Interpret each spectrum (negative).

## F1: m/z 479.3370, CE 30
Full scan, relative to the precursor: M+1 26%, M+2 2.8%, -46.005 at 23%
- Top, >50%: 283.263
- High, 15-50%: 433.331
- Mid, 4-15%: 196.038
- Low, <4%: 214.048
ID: Ion formula C28H47O6-; adduct and structure open. Observed at 6.2 min.
Fragment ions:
  433.331 C27H45O4- (CH2O2 lost)
  283.263 C18H35O2-
  196.038 C9H8O5-•

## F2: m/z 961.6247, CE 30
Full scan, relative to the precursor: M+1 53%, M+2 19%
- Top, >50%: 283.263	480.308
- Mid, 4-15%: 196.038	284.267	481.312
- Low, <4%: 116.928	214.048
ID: Ion formula C46H95N2O14P2-; adduct and structure open. Class: Glycerophospholipids. Observed at 6.2 min.
Fragment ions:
  480.308 C23H47NO7P-
  283.263 C18H35O2-
  196.038 C5H11NO5P-

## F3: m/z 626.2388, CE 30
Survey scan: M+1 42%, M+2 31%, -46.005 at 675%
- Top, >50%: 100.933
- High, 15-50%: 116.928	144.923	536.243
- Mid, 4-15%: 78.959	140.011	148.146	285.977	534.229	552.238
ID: No confident match or formula. Observed at 6.2 min.

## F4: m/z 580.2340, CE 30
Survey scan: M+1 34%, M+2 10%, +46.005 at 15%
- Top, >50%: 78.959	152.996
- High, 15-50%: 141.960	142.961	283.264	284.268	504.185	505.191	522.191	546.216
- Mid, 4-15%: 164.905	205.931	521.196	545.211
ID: Unknown. Observed at 6.2 min.

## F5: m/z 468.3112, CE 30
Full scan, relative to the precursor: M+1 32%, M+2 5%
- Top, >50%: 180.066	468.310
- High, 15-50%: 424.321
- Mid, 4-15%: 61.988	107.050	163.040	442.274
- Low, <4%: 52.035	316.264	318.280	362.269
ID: C29H42NO4-; most likely C29H43NO4 as [M-H]-. No structure assigned. Class: Carboxylic acids and derivatives. Observed at 6.2 min.
Fragment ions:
  468.310 C29H42NO4- (precursor)
  424.321 C28H42NO2- (CO2 lost)
  362.269 C22H36NO3-
  180.066 C9H10NO3-
  163.040 C9H7O3-
  107.050 C7H7O-

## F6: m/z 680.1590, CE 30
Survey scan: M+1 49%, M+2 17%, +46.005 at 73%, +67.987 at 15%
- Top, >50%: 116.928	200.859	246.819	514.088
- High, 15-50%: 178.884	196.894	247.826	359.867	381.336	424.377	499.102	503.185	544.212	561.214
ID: Unknown. Observed at 6.2 min.

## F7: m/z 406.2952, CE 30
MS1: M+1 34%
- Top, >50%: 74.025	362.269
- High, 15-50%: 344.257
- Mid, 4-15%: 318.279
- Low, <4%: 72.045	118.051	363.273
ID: C24H40NO4-; most likely C24H41NO4 as [M-H]-. No structure assigned. Class: Carboxylic acids and derivatives. Observed at 6.2 min.
Fragment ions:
  362.269 C22H36NO3- (C2H4O lost)
  318.279 C21H36NO- (C3H4O3 lost)
  74.025 C2H4NO2-

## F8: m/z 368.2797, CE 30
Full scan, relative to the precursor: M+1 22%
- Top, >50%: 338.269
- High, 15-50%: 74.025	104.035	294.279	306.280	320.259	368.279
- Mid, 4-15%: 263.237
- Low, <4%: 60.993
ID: C21H38NO4-; most likely C21H39NO4 as [M-H]-. No structure assigned. Class: Carboxylic acids and derivatives. Observed at 6.3 min.
Fragment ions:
  368.279 C21H38NO4- (precursor)
  338.269 C20H36NO3- (CH2O lost)
  320.259 C20H34NO2- (CH4O2 lost)
  306.280 C20H36NO- (CH2O3 lost)
  294.279 C19H36NO- (C2H2O3 lost)
  263.237 C18H31O-
  104.035 C3H6NO3-
  74.025 C2H4NO2-

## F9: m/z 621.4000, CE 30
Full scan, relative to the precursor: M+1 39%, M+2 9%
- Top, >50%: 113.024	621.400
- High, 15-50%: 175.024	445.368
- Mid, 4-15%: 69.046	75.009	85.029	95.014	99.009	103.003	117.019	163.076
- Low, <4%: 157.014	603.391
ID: Ion formula C35H57O9-; adduct and structure open. Observed at 6.3 min.
Fragment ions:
  621.400 C35H57O9- (precursor)
  445.368 C29H49O3-
  175.024 C6H7O6-
  163.076 C10H11O2-
  157.014 C6H5O5-
  117.019 C4H5O4-
  113.024 C5H5O3-
  103.003 C3H3O4-
  99.009 C4H3O3-
  95.014 C5H3O2-
  85.029 C4H5O2-
  75.009 C2H3O3-

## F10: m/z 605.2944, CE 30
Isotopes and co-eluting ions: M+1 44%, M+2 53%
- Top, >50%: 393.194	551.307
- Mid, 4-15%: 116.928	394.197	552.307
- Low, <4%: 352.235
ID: Not annotated. Observed at 6.3 min.

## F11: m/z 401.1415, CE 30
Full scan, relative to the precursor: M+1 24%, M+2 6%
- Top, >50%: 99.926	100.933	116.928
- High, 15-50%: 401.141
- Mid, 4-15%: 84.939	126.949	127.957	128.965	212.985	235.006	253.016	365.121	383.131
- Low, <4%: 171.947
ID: No confident match or formula. Observed at 6.4 min.

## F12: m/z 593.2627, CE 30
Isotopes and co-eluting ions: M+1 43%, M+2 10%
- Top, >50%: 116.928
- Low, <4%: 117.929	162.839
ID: No confident match or formula. Observed at 6.4 min.

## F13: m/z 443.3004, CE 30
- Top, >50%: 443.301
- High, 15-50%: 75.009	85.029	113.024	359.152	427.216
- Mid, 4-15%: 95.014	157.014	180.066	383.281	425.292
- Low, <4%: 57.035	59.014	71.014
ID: Ion formula C24H43O7-; adduct and structure open. Observed at 6.4 min.
Fragment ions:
  443.301 C24H43O7- (precursor)
  383.281 C22H39O5- (C2H4O2 lost)
  157.014 C6H5O5-
  113.024 C5H5O3-
  95.014 C5H3O2-
  85.029 C4H5O2-
  75.009 C2H3O3-
  71.014 C3H3O2-
  59.014 C2H3O2-
  57.035 C3H5O-

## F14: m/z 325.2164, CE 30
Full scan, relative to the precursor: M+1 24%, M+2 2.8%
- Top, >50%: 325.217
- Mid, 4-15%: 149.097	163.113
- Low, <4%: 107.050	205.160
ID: C22H29O2-; most likely C22H30O2 as [M-H]-. No structure assigned. Class: Benzene and substituted derivatives. Observed at 6.4 min.
Fragment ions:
  325.217 C22H29O2- (precursor)
  205.160 C14H21O-
  163.113 C11H15O-
  149.097 C10H13O-
  107.050 C7H7O-
Ranked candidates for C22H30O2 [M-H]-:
  Cc1cc(Cc2cc(C)cc(C(C)(C)C)c2O)c(O)c(C(C)C)c1 0.15
  2,4-ditert-butyl-6-[(2-hydroxy-5-methylphenyl)methyl]phenol, Cc1ccc(O)c(Cc2cc(C(C)(C)C)cc(C(C)(C)C)c2O)c1 0.06
  2,6-ditert-butyl-4-[(2-hydroxy-5-methylphenyl)methyl]phenol, Cc1ccc(O)c(Cc2cc(C(C)(C)C)c(O)c(C(C)(C)C)c2)c1 0.03
  something else 0.76

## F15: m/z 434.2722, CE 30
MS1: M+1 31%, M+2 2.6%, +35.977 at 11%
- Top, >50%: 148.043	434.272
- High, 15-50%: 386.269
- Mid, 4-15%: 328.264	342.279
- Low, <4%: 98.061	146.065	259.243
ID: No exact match. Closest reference: Met-CDCA, CSCCC(NC(=O)CCC(C)C1CCC2C3C(O)CC4CC(O)CCC4(C)C3CCC12C)C(=O)O ([M-H]- 522.3259), shifted by -88.0524 (-C4H8O2). Formula C25H41NO3S, [M-H]-. Treat the relationship as a lead only. Observed at 6.4 min.
Fragment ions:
  434.272 C25H40NO3S- (precursor)
  386.269 C24H36NO3- (CH4S lost)
  342.279 C23H36NO- (C2H4O2S lost)
  328.264 C22H34NO-
  148.043 C5H10NO2S-

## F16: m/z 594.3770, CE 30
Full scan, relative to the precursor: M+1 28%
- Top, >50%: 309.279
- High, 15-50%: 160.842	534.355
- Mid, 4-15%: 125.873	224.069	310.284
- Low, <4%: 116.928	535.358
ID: lysophosphatidylcholine; LPC 20:1; C28H56NO7P; [M+HCOO]-. Observed at 6.4 min.
Fragment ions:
  534.355 C27H53NO7P- (C2H4O2 lost)
  309.279 C20H37O2-
  224.069 C7H15NO5P-

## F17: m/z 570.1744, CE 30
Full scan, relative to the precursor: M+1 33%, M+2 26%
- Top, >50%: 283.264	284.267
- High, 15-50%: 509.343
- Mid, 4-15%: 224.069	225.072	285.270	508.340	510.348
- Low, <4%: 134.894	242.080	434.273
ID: No annotation. Observed at 6.4 min.

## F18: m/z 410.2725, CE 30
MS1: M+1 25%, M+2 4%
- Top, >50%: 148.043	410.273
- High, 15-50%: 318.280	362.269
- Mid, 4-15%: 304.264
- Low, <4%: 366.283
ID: Ion formula C23H40NO3S-; adduct and structure open. Observed at 6.4 min.
Fragment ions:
  410.273 C23H40NO3S- (precursor)
  366.283 C22H40NOS- (CO2 lost)
  362.269 C22H36NO3- (CH4S lost)
  318.280 C21H36NO- (C2H4O2S lost)
  304.264 C20H34NO-
  148.043 C5H10NO2S-

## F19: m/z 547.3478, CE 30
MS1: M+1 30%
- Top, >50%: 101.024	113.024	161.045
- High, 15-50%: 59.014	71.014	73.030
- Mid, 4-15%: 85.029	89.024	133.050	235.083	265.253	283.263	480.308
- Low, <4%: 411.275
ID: Ion formula C28H51O10-; adduct and structure open. Observed at 6.4 min.
Fragment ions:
  283.263 C18H35O2-
  265.253 C18H33O-
  235.083 C9H15O7-
  161.045 C6H9O5-
  133.050 C5H9O4-
  113.024 C5H5O3-
  101.024 C4H5O3-
  89.024 C3H5O3-
  85.029 C4H5O2-
  73.030 C3H5O2-
  71.014 C3H3O2-
  59.014 C2H3O2-

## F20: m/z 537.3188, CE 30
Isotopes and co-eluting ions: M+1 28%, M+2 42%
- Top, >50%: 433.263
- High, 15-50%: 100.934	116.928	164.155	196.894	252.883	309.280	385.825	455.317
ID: No annotation. Observed at 6.5 min.

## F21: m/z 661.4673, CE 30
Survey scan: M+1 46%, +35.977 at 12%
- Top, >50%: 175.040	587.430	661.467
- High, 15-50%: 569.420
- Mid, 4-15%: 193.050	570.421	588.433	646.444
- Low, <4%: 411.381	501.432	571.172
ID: Ion formula C39H65O8-; adduct and structure open. Class: Cinnamic acids and derivatives. Observed at 6.5 min.
Fragment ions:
  661.467 C39H65O8- (precursor)
  587.430 C36H59O6- (C3H6O2 lost)
  569.420 C36H57O5- (C3H8O3 lost)
  193.050 C10H9O4-
  175.040 C10H7O3-

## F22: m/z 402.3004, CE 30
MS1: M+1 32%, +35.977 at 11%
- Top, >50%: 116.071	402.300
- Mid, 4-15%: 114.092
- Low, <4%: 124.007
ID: C25H40NO3-; most likely C25H41NO3 as [M-H]-. No structure assigned. Observed at 6.5 min.
Fragment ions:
  402.300 C25H40NO3- (precursor)
  116.071 C5H10NO2-
  114.092 C6H12NO-

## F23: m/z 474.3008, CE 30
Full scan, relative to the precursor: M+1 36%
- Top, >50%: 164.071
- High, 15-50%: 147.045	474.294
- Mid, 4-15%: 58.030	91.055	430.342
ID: Ion formula C31H40NO3-; adduct and structure open. Observed at 6.5 min.
Fragment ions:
  164.071 C9H10NO2-
  147.045 C9H7O2-
  91.055 C7H7-
  58.030 C2H4NO-

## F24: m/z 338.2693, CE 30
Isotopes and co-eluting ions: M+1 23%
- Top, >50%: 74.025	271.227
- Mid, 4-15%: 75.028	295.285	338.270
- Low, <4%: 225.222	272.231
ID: C20H36NO3-; most likely C20H37NO3 as [M-H]-. No structure assigned. Observed at 6.5 min.
Fragment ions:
  338.270 C20H36NO3- (precursor)
  271.227 C16H31O3- (C4H5N lost)
  74.025 C2H4NO2-

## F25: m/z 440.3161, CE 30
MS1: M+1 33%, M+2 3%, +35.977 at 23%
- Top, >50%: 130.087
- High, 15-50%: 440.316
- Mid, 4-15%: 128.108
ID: C28H42NO3-; most likely C28H43NO3 as [M-H]-. No structure assigned. Observed at 6.5 min.
Fragment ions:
  440.316 C28H42NO3- (precursor)
  130.087 C6H12NO2-
  128.108 C7H14NO-

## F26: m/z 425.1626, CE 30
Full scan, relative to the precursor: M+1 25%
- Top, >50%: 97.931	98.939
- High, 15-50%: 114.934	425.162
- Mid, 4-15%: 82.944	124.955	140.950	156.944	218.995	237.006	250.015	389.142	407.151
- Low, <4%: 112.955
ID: No annotation. Observed at 6.6 min.

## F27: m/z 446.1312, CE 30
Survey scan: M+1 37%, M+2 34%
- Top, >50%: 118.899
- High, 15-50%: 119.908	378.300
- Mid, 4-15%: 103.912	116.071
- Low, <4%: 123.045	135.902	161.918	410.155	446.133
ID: No annotation. Observed at 6.6 min.

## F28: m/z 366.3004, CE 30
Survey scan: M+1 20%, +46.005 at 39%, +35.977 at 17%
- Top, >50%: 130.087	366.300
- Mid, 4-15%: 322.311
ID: C22H40NO3-; most likely C22H41NO3 as [M-H]-. No structure assigned. Class: Carboxylic acids and derivatives. Observed at 6.6 min.
Fragment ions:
  366.300 C22H40NO3- (precursor)
  322.311 C21H40NO- (CO2 lost)
  130.087 C6H12NO2-

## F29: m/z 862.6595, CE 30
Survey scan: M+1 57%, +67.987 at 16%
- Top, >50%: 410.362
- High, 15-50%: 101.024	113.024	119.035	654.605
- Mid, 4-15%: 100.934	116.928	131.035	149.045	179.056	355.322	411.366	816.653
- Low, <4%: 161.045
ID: Ion formula C47H92NO12-; adduct and structure open. Observed at 6.6 min.
Fragment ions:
  816.653 C46H90NO10- (CH2O2 lost)
  410.362 C25H48NO3-
  179.056 C6H11O6-
  149.045 C5H9O5-
  131.035 C5H7O4-
  119.035 C4H7O4-
  113.024 C5H5O3-
  101.024 C4H5O3-

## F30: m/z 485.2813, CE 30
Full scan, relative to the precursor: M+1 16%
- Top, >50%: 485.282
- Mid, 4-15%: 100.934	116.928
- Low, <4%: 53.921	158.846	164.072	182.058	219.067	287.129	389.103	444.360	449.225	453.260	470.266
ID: No confident match or formula. Observed at 6.6 min.

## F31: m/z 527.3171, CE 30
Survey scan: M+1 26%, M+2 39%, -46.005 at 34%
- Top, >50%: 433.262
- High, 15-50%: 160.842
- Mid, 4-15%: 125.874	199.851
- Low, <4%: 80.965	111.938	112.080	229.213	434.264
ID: No confident match or formula. Observed at 6.6 min.

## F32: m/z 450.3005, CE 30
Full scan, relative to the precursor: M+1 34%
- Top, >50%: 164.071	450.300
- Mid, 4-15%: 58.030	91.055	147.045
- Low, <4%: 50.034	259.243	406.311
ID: Ion formula C29H40NO3-; adduct and structure open. Observed at 6.6 min.
Fragment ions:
  450.300 C29H40NO3- (precursor)
  164.071 C9H10NO2-
  147.045 C9H7O2-
  91.055 C7H7-
  58.030 C2H4NO-

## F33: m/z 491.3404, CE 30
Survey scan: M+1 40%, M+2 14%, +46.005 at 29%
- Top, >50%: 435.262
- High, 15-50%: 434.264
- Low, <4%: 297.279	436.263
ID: Unknown. Observed at 6.6 min.

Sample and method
Organism: Mus musculus
MS platform: Thermo Orbitrap Exploris 120
Study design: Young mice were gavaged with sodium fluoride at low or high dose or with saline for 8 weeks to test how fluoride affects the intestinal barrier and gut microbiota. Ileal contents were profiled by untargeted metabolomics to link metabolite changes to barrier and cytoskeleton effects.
Preparation in this study: Ileal contents extracted with 80% methanol-water by vortex and ultrasonication at low temperature; ACQUITY UPLC HSS T3 column; Thermo Orbitrap Exploris 120, DDA, positive and negative HESI modes; QC injected periodically.
Time: 8 weeks
Extract: 80% methanol-water
Treatment: saline control (gavage)
Material: ileal contents
Dose: 0 mg/kg
Strain: C57BL/6J
Study: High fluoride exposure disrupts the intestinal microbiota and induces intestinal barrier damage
